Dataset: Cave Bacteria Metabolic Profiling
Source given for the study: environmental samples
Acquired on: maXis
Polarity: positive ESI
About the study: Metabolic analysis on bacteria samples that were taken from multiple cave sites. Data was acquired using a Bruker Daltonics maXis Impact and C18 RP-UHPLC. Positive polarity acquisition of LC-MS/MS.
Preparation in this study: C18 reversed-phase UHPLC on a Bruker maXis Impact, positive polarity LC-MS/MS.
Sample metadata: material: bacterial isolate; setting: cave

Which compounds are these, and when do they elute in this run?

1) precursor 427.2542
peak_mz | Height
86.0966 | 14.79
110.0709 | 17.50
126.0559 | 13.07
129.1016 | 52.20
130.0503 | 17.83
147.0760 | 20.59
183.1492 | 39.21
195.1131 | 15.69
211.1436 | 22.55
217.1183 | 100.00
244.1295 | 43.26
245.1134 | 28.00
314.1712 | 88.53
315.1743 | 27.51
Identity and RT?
C20H35N4O6+; most likely C20H34N4O6 as [M+H]+. No structure assigned. Retention time: 2.36 min.

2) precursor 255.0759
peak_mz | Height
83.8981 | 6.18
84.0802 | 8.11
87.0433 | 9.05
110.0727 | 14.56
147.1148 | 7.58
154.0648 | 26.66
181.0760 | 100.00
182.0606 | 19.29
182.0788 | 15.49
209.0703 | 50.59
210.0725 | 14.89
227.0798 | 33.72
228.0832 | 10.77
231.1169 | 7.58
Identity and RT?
C14H11N2O3+; most likely C14H10N2O3 as [M+H]+. No structure assigned. Retention time: 4.78 min.

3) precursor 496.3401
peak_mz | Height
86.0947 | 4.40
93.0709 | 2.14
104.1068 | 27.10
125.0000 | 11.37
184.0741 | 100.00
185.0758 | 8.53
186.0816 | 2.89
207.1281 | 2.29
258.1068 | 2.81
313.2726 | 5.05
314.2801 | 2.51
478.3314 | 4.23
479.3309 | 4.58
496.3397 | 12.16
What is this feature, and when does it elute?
Lipid: LPC 16:0 (C24H50NO7P, [M+H]+). Branching and the place of the chain on the backbone are not determined. Retention time: 6.59 min.

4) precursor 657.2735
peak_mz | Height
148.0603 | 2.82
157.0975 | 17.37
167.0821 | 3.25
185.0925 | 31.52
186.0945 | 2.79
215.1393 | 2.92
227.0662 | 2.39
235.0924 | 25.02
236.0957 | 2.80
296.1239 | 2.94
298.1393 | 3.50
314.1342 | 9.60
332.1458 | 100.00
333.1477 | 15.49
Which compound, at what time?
Composition C27H41N6O13+; not identified further. Class: Peptidomimetics. Retention time: 2.74 min.

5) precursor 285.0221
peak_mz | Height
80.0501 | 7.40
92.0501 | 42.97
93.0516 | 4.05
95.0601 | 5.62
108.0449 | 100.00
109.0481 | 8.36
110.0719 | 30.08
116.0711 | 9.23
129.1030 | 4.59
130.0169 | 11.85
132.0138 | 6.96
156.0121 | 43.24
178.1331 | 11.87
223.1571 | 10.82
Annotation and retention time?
[M+H]+ of C10H9ClN4O2S. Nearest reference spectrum Sulfachloropyridazine, Nc1ccc(S(=O)(=O)Nc2ccc(Cl)nn2)cc1; the fit is partial, so an isomer is as likely. Retention time: 3.43 min.

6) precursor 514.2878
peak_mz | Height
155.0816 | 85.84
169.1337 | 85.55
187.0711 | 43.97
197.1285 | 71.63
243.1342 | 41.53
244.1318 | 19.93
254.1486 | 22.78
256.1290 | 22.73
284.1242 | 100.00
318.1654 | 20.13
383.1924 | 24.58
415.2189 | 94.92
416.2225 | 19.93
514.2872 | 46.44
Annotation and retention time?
C23H40N5O8+; most likely C23H39N5O8 as [M+H]+. No structure assigned. Retention time: 2.94 min.

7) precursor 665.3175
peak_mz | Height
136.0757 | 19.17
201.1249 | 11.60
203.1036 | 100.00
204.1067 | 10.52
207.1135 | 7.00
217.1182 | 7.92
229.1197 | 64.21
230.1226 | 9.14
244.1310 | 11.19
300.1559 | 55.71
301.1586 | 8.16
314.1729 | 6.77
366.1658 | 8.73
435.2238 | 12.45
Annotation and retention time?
C30H45N6O11+; most likely C30H44N6O11 as [M+H]+. No structure assigned. Class: Polypeptides. Retention time: 2.87 min.
Ranked candidates for C30H44N6O11 [M+H]+: 0.10 CC(C)CC(N)C(=O)NC(CC(=O)O)C(=O)NC(C)C(=O)NC(Cc1ccc(O)cc1)C(=O)N1CCCC1C(=O)NC(CO)C(=O)O (in silico); 0.90 something else

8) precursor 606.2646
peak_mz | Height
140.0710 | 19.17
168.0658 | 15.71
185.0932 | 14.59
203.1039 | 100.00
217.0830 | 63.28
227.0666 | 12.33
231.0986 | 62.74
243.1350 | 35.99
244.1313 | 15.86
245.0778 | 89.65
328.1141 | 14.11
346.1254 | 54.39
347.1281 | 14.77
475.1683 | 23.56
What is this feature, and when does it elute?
C24H40N5O13+; most likely C24H39N5O13 as [M+H]+. No structure assigned. Class: Carboxylic acids and derivatives. Retention time: 2.63 min.
Ranked candidates for C24H39N5O13 [M+H]+: 0.06 CCC(C)C(NC(=O)C(CCC(=O)O)NC(=O)C(CC(=O)O)NC(=O)C(CCC(=O)O)NC(=O)C(N)C(C)O)C(=O)O (in silico); 0.04 CC(C)CC(NC(=O)C(CCC(=O)O)NC(=O)C(CC(=O)O)NC(=O)C(CCC(=O)O)NC(=O)C(N)C(C)O)C(=O)O (in silico); 0.90 something else

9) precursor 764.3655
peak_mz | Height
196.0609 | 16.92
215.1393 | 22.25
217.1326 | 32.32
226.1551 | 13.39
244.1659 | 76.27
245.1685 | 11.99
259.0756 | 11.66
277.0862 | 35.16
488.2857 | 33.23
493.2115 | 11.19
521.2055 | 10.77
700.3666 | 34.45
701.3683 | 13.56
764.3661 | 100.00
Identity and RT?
C35H54N7O10S+; most likely C35H53N7O10S as [M+H]+. No structure assigned. Retention time: 2.71 min.

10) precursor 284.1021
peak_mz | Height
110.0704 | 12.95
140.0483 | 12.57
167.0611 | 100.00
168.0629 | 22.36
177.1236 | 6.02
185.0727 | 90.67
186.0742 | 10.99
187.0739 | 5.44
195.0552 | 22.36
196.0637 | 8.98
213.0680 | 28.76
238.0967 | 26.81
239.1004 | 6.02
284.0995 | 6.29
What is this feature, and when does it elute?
C15H14N3O3+; most likely C15H13N3O3 as [M+H]+. No structure assigned. Class: Indoles and derivatives. Retention time: 5.00 min.
Ranked candidates for C15H13N3O3 [M+H]+: 0.51 2-(9H-pyrido[3,4-b]indole-3-carbonylamino)propanoic acid, CC(NC(=O)c1cc2c(cn1)[nH]c1ccccc12)C(=O)O; 0.08 CC(NC(=O)c1nccc2c1[nH]c1ccccc12)C(=O)O (in silico); 0.41 something else

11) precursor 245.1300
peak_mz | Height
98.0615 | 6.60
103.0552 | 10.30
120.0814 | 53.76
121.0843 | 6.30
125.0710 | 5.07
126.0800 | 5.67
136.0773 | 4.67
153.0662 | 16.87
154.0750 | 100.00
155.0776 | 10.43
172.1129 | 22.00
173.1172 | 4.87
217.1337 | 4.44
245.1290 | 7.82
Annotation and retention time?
Composition C14H17N2O2+; not identified further. Class: Carboxylic acids and derivatives. Retention time: 3.29 min.

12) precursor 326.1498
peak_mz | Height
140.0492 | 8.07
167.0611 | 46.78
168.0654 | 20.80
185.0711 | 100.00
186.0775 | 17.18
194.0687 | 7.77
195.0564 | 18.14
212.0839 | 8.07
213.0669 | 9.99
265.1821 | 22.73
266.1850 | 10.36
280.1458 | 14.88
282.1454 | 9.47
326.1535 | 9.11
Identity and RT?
C18H20N3O3+; most likely C18H19N3O3 as [M+H]+. No structure assigned. Retention time: 6.11 min.
